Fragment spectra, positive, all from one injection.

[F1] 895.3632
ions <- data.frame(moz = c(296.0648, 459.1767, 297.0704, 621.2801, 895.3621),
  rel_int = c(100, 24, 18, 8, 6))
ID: Not annotated. Elutes at 7.0 min.

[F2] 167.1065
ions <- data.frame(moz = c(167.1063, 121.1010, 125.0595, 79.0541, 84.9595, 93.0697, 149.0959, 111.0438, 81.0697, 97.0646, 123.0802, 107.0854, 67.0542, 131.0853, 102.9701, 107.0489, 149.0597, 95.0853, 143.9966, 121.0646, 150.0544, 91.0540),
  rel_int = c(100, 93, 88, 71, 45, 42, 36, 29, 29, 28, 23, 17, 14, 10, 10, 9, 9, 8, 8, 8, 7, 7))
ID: C10H15O2+; most likely C10H14O2 as [M+H]+. No structure assigned. Elutes at 7.0 min.
Possible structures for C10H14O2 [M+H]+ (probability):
  Perillic acid, C=C(C)C1CC=C(C(=O)O)CC1 (0.10)
  myrtenic acid, CC1(C)C2CC=C(C(=O)O)C1C2 (0.06)
  not listed (0.84)
Annotated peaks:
  167.1063 = precursor
  149.0959 = C10H13O+ (H2O lost)
  131.0853 = C10H11+ (2 H2O lost)
  125.0595 = C7H9O2+ (C3H6 lost)
  123.0802 = C8H11O+ (C2H4O lost)
  121.0646 = C8H9O+ (C2H6O lost)
  111.0438 = C6H7O2+ (C4H8 lost)
  107.0854 = C8H11+ (C2H4O2 lost)
  107.0489 = C7H7O+ (C3H8O lost)
  97.0646 = C6H9O+ (C4H6O lost)
  95.0853 = C7H11+ (C3H4O2 lost)
  93.0697 = C7H9+ (C3H6O2 lost)
  91.0540 = C7H7+ (C3H8O2 lost)
  81.0697 = C6H9+ (C4H6O2 lost)
  79.0541 = C6H7+ (C4H8O2 lost)
  67.0542 = C5H7+

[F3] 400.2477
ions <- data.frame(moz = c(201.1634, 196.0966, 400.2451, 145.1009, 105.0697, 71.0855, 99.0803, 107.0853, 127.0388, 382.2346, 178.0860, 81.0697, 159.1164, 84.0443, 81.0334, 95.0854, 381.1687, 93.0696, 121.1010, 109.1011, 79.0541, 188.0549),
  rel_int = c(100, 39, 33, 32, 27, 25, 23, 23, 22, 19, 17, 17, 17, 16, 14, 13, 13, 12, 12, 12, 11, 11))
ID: Tentative: Altersetin (C24H33NO4, [M+H]+), CC=CC=CC1C=CC2CC(C)CCC2C1(C)C(O)=C1C(=O)C(C(C)O)N=C1O, or a close isomer. Alternative with the same formula: CC=CC=CC1C=CC2CC(C)CCC2C1(C)C(=O)c1c(O)[nH]c(C(C)O)c1O. Elutes at 7.0 min.
Annotated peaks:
  400.2451 = precursor
  201.1634 = C15H21+
  196.0966 = C10H14NO3+
  178.0860 = C10H12NO2+
  159.1164 = C12H15+
  145.1009 = C11H13+
  109.1011 = C8H13+
  107.0853 = C8H11+
  105.0697 = C8H9+
  95.0854 = C7H11+
  93.0696 = C7H9+
  84.0443 = C4H6NO+
  81.0697 = C6H9+
  79.0541 = C6H7+

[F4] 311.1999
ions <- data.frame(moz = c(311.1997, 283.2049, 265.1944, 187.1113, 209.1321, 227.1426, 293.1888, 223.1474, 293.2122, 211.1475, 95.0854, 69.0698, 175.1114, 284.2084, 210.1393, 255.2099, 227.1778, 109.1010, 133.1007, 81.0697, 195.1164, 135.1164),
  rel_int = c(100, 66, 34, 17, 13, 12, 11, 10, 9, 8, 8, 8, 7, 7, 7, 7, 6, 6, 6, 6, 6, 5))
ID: Ion formula C21H27O2+; adduct and structure open. Elutes at 7.0 min.
Annotated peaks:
  311.1997 = precursor
  293.1888 = C21H25O+ (H2O lost)
  283.2049 = C20H27O+ (CO lost)
  265.1944 = C20H25+ (CH2O2 lost)
  255.2099 = C19H27+ (C2O2 lost)
  227.1426 = C16H19O+ (C5H8O lost)
  223.1474 = C17H19+ (C4H8O2 lost)
  211.1475 = C16H19+
  210.1393 = C16H18+•
  209.1321 = C16H17+
  195.1164 = C15H15+
  187.1113 = C13H15O+
  175.1114 = C12H15O+
  135.1164 = C10H15+
  133.1007 = C10H13+
  109.1010 = C8H13+
  95.0854 = C7H11+
  81.0697 = C6H9+
  69.0698 = C5H9+

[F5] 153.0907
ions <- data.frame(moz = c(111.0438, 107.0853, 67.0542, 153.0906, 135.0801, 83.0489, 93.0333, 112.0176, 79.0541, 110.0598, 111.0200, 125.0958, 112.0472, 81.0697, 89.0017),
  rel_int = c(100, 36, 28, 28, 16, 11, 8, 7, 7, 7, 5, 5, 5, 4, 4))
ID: Ion formula C9H13O2+; adduct and structure open. May be an in-source fragment. Elutes at 7.0 min.
Annotated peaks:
  153.0906 = precursor
  135.0801 = C9H11O+ (H2O lost)
  125.0958 = C8H13O+ (CO lost)
  111.0438 = C6H7O2+ (C3H6 lost)
  107.0853 = C8H11+ (CH2O2 lost)
  93.0333 = C6H5O+ (C3H8O lost)
  83.0489 = C5H7O+ (C4H6O lost)
  81.0697 = C6H9+ (C3H4O2 lost)
  79.0541 = C6H7+ (C3H6O2 lost)
  67.0542 = C5H7+ (C4H6O2 lost)

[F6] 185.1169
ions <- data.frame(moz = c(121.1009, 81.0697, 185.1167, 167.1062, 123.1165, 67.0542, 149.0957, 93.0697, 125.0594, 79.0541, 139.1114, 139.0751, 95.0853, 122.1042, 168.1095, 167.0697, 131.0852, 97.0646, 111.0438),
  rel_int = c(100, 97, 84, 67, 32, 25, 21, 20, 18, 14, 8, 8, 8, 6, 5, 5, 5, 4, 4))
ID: C10H17O3+; most likely C10H16O3 as [M+H]+. No structure assigned. Elutes at 7.1 min.
Annotated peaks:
  185.1167 = precursor
  167.1062 = C10H15O2+ (H2O lost)
  149.0957 = C10H13O+ (2 H2O lost)
  139.1114 = C9H15O+ (CH2O2 lost)
  139.0751 = C8H11O2+ (C2H6O lost)
  131.0852 = C10H11+ (3 H2O lost)
  125.0594 = C7H9O2+ (C3H8O lost)
  123.1165 = C9H15+ (CH2O3 lost)
  111.0438 = C6H7O2+ (C4H10O lost)
  97.0646 = C6H9O+ (C4H8O2 lost)
  95.0853 = C7H11+ (C3H6O3 lost)
  93.0697 = C7H9+ (C3H8O3 lost)
  81.0697 = C6H9+
  79.0541 = C6H7+
  67.0542 = C5H7+

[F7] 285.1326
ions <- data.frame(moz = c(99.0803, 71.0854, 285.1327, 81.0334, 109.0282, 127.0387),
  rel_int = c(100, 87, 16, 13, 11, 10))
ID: Ion formula probably C14H21O6+. Elutes at 7.1 min.
Possible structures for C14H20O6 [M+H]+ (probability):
  CC(=O)OC1COC2C1OC1OC3(CCCCC3)OC12 (0.13)
  not listed (0.87)
Annotated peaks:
  285.1327 = precursor
  127.0387 = C6H7O3+
  109.0282 = C6H5O2+
  99.0803 = C6H11O+
  81.0334 = C5H5O+
  71.0854 = C5H11+

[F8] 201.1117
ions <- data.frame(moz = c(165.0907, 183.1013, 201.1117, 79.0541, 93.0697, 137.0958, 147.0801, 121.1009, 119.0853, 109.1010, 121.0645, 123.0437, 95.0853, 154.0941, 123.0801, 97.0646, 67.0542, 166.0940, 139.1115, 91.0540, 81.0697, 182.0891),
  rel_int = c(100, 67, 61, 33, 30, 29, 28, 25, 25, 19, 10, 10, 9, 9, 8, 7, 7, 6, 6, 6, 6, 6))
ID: C10H17O4+; most likely C10H16O4 as [M+H]+. No structure assigned. Elutes at 7.1 min.
Annotated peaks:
  201.1117 = precursor
  183.1013 = C10H15O3+ (H2O lost)
  165.0907 = C10H13O2+ (2 H2O lost)
  147.0801 = C10H11O+ (3 H2O lost)
  139.1115 = C9H15O+ (CH2O3 lost)
  137.0958 = C9H13O+ (CH2O2 + H2O lost)
  123.0801 = C8H11O+ (C2H6O3 lost)
  123.0437 = C7H7O2+ (C3H10O2 lost)
  121.0645 = C8H9O+ (C2H8O3 lost)
  119.0853 = C9H11+ (CH6O4 lost)
  109.1010 = C8H13+ (C2H4O4 lost)
  97.0646 = C6H9O+
  95.0853 = C7H11+
  93.0697 = C7H9+
  91.0540 = C7H7+
  81.0697 = C6H9+
  79.0541 = C6H7+
  67.0542 = C5H7+

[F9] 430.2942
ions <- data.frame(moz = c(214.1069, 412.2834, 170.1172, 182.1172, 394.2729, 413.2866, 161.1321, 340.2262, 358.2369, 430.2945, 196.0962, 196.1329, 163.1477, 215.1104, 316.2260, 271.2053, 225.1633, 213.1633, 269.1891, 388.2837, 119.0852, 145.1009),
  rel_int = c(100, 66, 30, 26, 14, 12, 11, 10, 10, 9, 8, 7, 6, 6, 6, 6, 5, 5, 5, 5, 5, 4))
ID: Level 2: C26H39NO4 | [M+H]+ | CC1CC(C)C2C(C=CC(C3(C)OC3C)C2C(=O)c2c(O)c(C(C)CC)n(C)c2O)C1. Elutes at 7.1 min.
Annotated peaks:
  430.2945 = precursor
  412.2834 = C26H38NO3+ (H2O lost)
  394.2729 = C26H36NO2+ (2 H2O lost)
  388.2837 = C24H38NO3+ (C2H2O lost)
  358.2369 = C22H32NO3+ (*C1C=CC2CC(C)CC(C)C2C1C(=O)c1c(O)c(C(C)CC)n(C)c1O)
  340.2262 = C22H30NO2+ (C4H10O2 lost)
  316.2260 = C20H30NO2+
  225.1633 = C17H21+
  214.1069 = C10H16NO4+
  213.1633 = C16H21+
  196.1329 = C11H18NO2+
  196.0962 = C10H14NO3+ (*C(=O)c1c(O)c(C(C)CC)n(C)c1O)
  182.1172 = C10H16NO2+
  170.1172 = C9H16NO2+ (*c1c(O)c(C(C)CC)n(C)c1O)
  163.1477 = C12H19+
  161.1321 = C12H17+
  145.1009 = C11H13+
  119.0852 = C9H11+

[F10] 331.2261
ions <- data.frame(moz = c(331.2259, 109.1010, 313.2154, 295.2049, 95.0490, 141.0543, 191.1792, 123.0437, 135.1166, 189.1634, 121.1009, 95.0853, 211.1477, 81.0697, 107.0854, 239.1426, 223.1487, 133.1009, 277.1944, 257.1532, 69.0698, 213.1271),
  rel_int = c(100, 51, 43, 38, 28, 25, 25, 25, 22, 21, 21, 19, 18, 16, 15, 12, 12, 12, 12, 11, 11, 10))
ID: Ion formula C21H31O3+; adduct and structure open. Class: Prenol lipids. Elutes at 7.1 min.
Annotated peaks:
  331.2259 = precursor
  313.2154 = C21H29O2+ (H2O lost)
  295.2049 = C21H27O+ (2 H2O lost)
  277.1944 = C21H25+ (3 H2O lost)
  257.1532 = C17H21O2+ (C4H10O lost)
  213.1271 = C15H17O+
  211.1477 = C16H19+
  191.1792 = C14H23+
  189.1634 = C14H21+
  141.0543 = C7H9O3+
  135.1166 = C10H15+
  133.1009 = C10H13+
  123.0437 = C7H7O2+
  109.1010 = C8H13+
  107.0854 = C8H11+
  95.0853 = C7H11+
  95.0490 = C6H7O+
  81.0697 = C6H9+
  69.0698 = C5H9+

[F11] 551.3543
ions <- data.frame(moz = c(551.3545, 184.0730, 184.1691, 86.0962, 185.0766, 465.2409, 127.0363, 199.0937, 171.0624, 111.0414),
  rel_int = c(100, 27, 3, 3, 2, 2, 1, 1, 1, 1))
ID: Unassigned. Elutes at 7.1 min.

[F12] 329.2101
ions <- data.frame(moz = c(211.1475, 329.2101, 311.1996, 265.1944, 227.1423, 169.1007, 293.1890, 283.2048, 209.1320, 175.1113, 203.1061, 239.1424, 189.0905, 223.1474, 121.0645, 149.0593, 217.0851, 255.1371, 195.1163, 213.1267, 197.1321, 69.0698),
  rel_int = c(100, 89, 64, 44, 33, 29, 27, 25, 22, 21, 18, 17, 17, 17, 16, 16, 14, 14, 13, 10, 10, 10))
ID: Ion formula C21H29O3+; adduct and structure open. Elutes at 7.1 min.
Annotated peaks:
  329.2101 = precursor
  311.1996 = C21H27O2+ (H2O lost)
  293.1890 = C21H25O+ (2 H2O lost)
  283.2048 = C20H27O+ (CH2O2 lost)
  265.1944 = C20H25+ (CH2O2 + H2O lost)
  255.1371 = C17H19O2+ (C4H10O lost)
  239.1424 = C17H19O+ (C4H10O2 lost)
  227.1423 = C16H19O+
  223.1474 = C17H19+
  217.0851 = C13H13O3+
  213.1267 = C15H17O+
  211.1475 = C16H19+
  209.1320 = C16H17+
  203.1061 = C13H15O2+
  197.1321 = C15H17+
  195.1163 = C15H15+
  189.0905 = C12H13O2+
  175.1113 = C12H15O+
  169.1007 = C13H13+
  149.0593 = C9H9O2+
  121.0645 = C8H9O+
  69.0698 = C5H9+

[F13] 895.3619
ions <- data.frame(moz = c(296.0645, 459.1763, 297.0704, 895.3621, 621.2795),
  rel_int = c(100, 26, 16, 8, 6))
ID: No confident match or formula. Elutes at 7.1 min.

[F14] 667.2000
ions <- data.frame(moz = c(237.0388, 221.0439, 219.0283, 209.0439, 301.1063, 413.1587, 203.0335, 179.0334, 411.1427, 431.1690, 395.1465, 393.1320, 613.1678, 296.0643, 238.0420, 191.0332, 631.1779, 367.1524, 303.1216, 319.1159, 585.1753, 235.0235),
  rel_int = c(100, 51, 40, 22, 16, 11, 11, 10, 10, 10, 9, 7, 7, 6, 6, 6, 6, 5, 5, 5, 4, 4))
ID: No annotation. Elutes at 7.2 min.

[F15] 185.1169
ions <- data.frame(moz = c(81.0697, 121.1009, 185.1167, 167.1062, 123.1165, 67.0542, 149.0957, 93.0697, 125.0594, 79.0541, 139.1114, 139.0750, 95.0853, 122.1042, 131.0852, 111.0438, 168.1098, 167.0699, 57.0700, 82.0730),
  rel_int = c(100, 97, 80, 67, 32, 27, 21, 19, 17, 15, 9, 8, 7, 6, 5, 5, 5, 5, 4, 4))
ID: C10H17O3+; most likely C10H16O3 as [M+H]+. No structure assigned. Elutes at 7.2 min.
Annotated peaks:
  185.1167 = precursor
  167.1062 = C10H15O2+ (H2O lost)
  149.0957 = C10H13O+ (2 H2O lost)
  139.1114 = C9H15O+ (CH2O2 lost)
  139.0750 = C8H11O2+ (C2H6O lost)
  131.0852 = C10H11+ (3 H2O lost)
  125.0594 = C7H9O2+ (C3H8O lost)
  123.1165 = C9H15+ (CH2O3 lost)
  111.0438 = C6H7O2+ (C4H10O lost)
  95.0853 = C7H11+ (C3H6O3 lost)
  93.0697 = C7H9+ (C3H8O3 lost)
  81.0697 = C6H9+
  79.0541 = C6H7+
  67.0542 = C5H7+
  57.0700 = C4H9+

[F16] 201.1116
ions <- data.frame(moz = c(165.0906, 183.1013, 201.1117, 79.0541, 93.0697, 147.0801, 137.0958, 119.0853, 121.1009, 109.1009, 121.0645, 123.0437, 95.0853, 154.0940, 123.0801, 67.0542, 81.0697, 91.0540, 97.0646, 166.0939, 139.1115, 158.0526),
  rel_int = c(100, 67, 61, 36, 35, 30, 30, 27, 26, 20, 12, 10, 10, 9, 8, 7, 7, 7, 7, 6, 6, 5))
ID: C10H17O4+; most likely C10H16O4 as [M+H]+. No structure assigned. Elutes at 7.3 min.
Annotated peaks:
  201.1117 = precursor
  183.1013 = C10H15O3+ (H2O lost)
  165.0906 = C10H13O2+ (2 H2O lost)
  147.0801 = C10H11O+ (3 H2O lost)
  139.1115 = C9H15O+ (CH2O3 lost)
  137.0958 = C9H13O+ (CH2O2 + H2O lost)
  123.0801 = C8H11O+ (C2H6O3 lost)
  123.0437 = C7H7O2+ (C3H10O2 lost)
  121.0645 = C8H9O+ (C2H8O3 lost)
  119.0853 = C9H11+ (CH6O4 lost)
  109.1009 = C8H13+ (C2H4O4 lost)
  97.0646 = C6H9O+
  95.0853 = C7H11+
  93.0697 = C7H9+
  91.0540 = C7H7+
  81.0697 = C6H9+
  79.0541 = C6H7+
  67.0542 = C5H7+

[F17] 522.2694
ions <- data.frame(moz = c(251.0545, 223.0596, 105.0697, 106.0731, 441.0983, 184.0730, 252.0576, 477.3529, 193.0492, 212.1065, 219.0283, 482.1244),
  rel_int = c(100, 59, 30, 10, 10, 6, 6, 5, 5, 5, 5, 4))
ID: No annotation. Elutes at 7.3 min.

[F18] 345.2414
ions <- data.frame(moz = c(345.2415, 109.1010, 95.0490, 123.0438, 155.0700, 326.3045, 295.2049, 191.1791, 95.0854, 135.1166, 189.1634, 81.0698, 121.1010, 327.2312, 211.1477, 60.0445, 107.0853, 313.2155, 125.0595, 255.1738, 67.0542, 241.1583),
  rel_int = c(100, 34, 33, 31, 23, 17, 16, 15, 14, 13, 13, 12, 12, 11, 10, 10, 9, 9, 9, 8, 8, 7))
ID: Ion formula C22H33O3+; adduct and structure open. Class: Prenol lipids. Elutes at 7.3 min.
Possible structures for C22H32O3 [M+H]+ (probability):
  Tricycloalternarene 5b, COC1CCC2=C(CC3C(C(C)=CCC=C(C)C)CCC3(C)O2)C1=O (0.08)
  Tricycloalternarene 5a, COC1CCC(=O)C2=C1OC1(C)CCC(C(C)=CCC=C(C)C)C1C2 (0.06)
  not listed (0.86)
Annotated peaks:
  345.2415 = precursor
  327.2312 = C22H31O2+ (H2O lost)
  313.2155 = C21H29O2+ (CH4O lost)
  295.2049 = C21H27O+ (CH6O2 lost)
  255.1738 = C18H23O+ (C4H10O2 lost)
  241.1583 = C17H21O+
  211.1477 = C16H19+
  191.1791 = C14H23+
  189.1634 = C14H21+
  155.0700 = C8H11O3+
  135.1166 = C10H15+
  125.0595 = C7H9O2+
  123.0438 = C7H7O2+
  109.1010 = C8H13+
  107.0853 = C8H11+
  95.0854 = C7H11+
  95.0490 = C6H7O+
  81.0698 = C6H9+
  67.0542 = C5H7+

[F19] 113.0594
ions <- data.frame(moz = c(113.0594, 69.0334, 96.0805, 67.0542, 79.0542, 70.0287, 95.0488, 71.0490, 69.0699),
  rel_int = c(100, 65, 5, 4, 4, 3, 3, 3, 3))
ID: Ion formula C6H9O2+; adduct and structure open. Elutes at 7.3 min.
Possible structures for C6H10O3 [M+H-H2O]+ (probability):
  (Hydroxyethyl)methacrylate, C=C(C)C(=O)OCCO (0.39)
  not listed (0.61)
Annotated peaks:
  113.0594 = precursor
  95.0488 = C6H7O+ (H2O lost)
  71.0490 = C4H7O+ (C2H2O lost)
  69.0699 = C5H9+ (CO2 lost)
  69.0334 = C4H5O+ (C2H4O lost)
  67.0542 = C5H7+ (CH2O2 lost)

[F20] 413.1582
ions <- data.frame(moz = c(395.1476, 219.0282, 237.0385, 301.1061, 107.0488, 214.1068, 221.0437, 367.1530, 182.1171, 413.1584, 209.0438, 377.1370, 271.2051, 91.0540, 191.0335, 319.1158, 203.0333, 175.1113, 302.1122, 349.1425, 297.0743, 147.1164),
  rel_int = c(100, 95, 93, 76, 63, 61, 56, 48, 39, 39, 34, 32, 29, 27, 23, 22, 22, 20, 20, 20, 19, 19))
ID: Ion formula C23H25O7+; adduct and structure open. Elutes at 7.3 min.
Annotated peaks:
  413.1584 = precursor
  395.1476 = C23H23O6+ (H2O lost)
  377.1370 = C23H21O5+ (2 H2O lost)
  367.1530 = C22H23O5+ (CH2O2 lost)
  349.1425 = C22H21O4+ (CH2O2 + H2O lost)
  301.1061 = C17H17O5+
  297.0743 = C17H13O5+
  237.0385 = C11H9O6+
  221.0437 = C11H9O5+
  219.0282 = C11H7O5+
  209.0438 = C10H9O5+
  203.0333 = C11H7O4+
  191.0335 = C10H7O4+
  175.1113 = C12H15O+
  147.1164 = C11H15+
  107.0488 = C7H7O+
  91.0540 = C7H7+

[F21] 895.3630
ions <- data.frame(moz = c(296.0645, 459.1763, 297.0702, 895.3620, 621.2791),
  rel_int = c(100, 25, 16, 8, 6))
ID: Not annotated. Elutes at 7.3 min.

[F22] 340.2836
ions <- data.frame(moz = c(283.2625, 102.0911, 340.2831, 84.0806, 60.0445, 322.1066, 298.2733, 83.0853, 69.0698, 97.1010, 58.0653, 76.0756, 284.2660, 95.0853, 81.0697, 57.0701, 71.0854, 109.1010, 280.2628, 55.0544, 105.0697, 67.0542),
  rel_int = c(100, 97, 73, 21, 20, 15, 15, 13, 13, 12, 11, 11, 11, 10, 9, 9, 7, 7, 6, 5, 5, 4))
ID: Ion formula C20H38NO3+; adduct and structure open. Elutes at 7.4 min.
Annotated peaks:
  340.2831 = precursor
  298.2733 = C18H36NO2+ (C2H2O lost)
  283.2625 = C18H35O2+ (C2H3NO lost)
  280.2628 = C18H34NO+ (C2H4O2 lost)
  109.1010 = C8H13+
  105.0697 = C8H9+
  102.0911 = C5H12NO+
  97.1010 = C7H13+
  95.0853 = C7H11+
  84.0806 = C5H10N+
  83.0853 = C6H11+
  81.0697 = C6H9+
  76.0756 = C3H10NO+
  71.0854 = C5H11+
  69.0698 = C5H9+
  67.0542 = C5H7+
  60.0445 = C2H6NO+
  58.0653 = C3H8N+
  57.0701 = C4H9+
  55.0544 = C4H7+

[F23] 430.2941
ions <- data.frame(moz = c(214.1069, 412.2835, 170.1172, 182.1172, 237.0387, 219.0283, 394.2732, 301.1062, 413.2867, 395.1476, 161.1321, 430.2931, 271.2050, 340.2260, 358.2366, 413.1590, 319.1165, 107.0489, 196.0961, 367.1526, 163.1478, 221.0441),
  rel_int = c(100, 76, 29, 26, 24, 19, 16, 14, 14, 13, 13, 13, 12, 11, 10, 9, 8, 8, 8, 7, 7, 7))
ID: [M+H]+ of C26H39NO4; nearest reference CCC(C)c1c(O)c(C(=O)C2C3C(C)CC(C)CC3C=CC2C2(C)OC2C)c(O)n1C, or a close isomer. Elutes at 7.4 min.
Annotated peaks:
  430.2931 = precursor
  412.2835 = C26H38NO3+ (H2O lost)
  394.2732 = C26H36NO2+ (2 H2O lost)
  358.2366 = C22H32NO3+ (C4H8O lost)
  340.2260 = C22H30NO2+ (C4H10O2 lost)
  214.1069 = C10H16NO4+
  196.0961 = C10H14NO3+
  182.1172 = C10H16NO2+
  170.1172 = C9H16NO2+
  163.1478 = C12H19+
  161.1321 = C12H17+

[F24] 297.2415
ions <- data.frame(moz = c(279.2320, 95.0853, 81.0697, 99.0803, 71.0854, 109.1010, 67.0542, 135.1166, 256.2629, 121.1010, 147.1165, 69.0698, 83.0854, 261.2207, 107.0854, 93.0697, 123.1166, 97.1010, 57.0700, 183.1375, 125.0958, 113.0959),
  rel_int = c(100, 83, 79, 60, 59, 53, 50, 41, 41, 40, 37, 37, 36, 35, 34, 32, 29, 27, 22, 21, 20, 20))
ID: Ion formula C18H33O3+; adduct and structure open. Elutes at 7.4 min.
Annotated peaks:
  279.2320 = C18H31O2+ (H2O lost)
  261.2207 = C18H29O+ (2 H2O lost)
  183.1375 = C11H19O2+
  147.1165 = C11H15+
  135.1166 = C10H15+
  125.0958 = C8H13O+
  123.1166 = C9H15+
  113.0959 = C7H13O+
  109.1010 = C8H13+
  107.0854 = C8H11+
  99.0803 = C6H11O+
  97.1010 = C7H13+
  95.0853 = C7H11+
  93.0697 = C7H9+
  83.0854 = C6H11+
  81.0697 = C6H9+
  71.0854 = C5H11+
  69.0698 = C5H9+
  67.0542 = C5H7+
  57.0700 = C4H9+

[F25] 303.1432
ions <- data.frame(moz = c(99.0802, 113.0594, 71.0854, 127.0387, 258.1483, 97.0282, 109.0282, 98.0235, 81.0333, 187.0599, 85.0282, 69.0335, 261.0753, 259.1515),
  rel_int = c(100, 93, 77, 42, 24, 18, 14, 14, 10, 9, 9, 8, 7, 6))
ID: Ion formula C14H23O7+; adduct and structure open. Elutes at 7.4 min.
Annotated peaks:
  187.0599 = C8H11O5+
  127.0387 = C6H7O3+
  113.0594 = C6H9O2+
  109.0282 = C6H5O2+
  99.0802 = C6H11O+
  97.0282 = C5H5O2+
  85.0282 = C4H5O2+
  81.0333 = C5H5O+
  71.0854 = C5H11+
  69.0335 = C4H5O+

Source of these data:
Species: Alternaria
Mass spectrometer: Q Exactive
Material: fungal culture extract
Method: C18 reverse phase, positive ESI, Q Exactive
Extract: ethyl acetate
Time: 3 weeks
Dataset: Chemical and Genetic Fungal Diversity
Tags: LCMS, ALTERNARIA
